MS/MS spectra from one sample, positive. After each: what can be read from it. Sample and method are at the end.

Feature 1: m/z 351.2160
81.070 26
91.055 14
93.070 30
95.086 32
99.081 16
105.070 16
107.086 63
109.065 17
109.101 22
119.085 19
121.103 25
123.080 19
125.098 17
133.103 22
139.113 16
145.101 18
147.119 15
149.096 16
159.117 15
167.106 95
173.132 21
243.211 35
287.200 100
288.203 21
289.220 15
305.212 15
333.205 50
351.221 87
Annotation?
No annotation. RT = 262 s

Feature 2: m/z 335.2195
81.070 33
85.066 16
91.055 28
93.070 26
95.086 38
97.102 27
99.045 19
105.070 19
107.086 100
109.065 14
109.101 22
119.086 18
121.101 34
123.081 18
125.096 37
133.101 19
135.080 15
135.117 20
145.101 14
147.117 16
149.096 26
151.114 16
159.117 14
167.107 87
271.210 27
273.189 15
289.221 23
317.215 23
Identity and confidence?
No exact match. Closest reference: FA 18:3;O2 ([M+H-H2O]+ 293.2111), shifted by +42.0106 (+C2H2O). Ion formula C20H31O4+. Treat the relationship as a lead only. RT = 263 s

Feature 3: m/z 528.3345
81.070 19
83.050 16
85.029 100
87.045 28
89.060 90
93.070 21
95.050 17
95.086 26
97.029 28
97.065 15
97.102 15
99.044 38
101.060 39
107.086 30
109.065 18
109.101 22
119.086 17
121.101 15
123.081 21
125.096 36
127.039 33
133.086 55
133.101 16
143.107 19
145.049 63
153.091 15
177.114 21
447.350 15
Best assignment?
The ion is C24H50NO11+. RT = 264 s

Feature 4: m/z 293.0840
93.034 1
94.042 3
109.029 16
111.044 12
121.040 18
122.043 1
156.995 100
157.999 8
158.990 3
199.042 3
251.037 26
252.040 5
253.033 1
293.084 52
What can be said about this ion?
C15H16O4S, seen as [M+H]+; assigned to 4-((4-Isopropoxyphenyl)sulfonyl)phenol, CC(C)Oc1ccc(S(=O)(=O)c2ccc(O)cc2)cc1. Likely class: Benzene and substituted derivatives. RT = 266 s.
Possible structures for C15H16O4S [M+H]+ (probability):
4-((4-Isopropoxyphenyl)sulfonyl)phenol, CC(C)Oc1ccc(S(=O)(=O)c2ccc(O)cc2)cc1, p=91%
none of these, p=9%

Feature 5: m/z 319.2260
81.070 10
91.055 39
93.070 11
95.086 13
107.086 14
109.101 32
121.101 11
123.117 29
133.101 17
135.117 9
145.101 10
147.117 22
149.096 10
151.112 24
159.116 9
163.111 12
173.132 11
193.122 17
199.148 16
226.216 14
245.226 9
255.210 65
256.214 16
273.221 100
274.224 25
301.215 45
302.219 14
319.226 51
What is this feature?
The ion is C20H31O3+. Likely class: Prenol lipids. RT = 268 s

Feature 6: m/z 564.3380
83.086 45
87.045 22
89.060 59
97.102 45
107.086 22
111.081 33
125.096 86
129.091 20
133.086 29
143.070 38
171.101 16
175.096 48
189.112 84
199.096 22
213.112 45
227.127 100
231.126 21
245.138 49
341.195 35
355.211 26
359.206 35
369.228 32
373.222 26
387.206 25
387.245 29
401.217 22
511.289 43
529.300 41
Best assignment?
The ion is C27H50NO11+. RT = 268 s

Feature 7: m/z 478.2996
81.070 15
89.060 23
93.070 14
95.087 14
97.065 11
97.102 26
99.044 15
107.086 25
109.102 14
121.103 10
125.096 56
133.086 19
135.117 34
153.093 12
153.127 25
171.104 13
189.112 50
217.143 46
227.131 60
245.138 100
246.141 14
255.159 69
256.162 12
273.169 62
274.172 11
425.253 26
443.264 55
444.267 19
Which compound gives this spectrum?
The ion is C23H44NO9+. Likely class: Glycerolipids. RT = 269 s

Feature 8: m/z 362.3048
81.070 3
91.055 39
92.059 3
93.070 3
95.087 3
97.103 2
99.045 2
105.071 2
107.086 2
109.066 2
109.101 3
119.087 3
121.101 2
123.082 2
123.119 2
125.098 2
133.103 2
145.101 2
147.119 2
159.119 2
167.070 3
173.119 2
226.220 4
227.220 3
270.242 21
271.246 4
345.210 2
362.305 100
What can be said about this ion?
The ion is C23H40NO2+. RT = 270 s

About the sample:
Source given for the study: environmental samples
MS platform: Q Exactive
Study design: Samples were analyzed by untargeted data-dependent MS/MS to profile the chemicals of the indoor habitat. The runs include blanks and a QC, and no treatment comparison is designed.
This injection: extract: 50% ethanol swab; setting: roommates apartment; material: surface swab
Data set: MS Human Habitat Group 4
Repository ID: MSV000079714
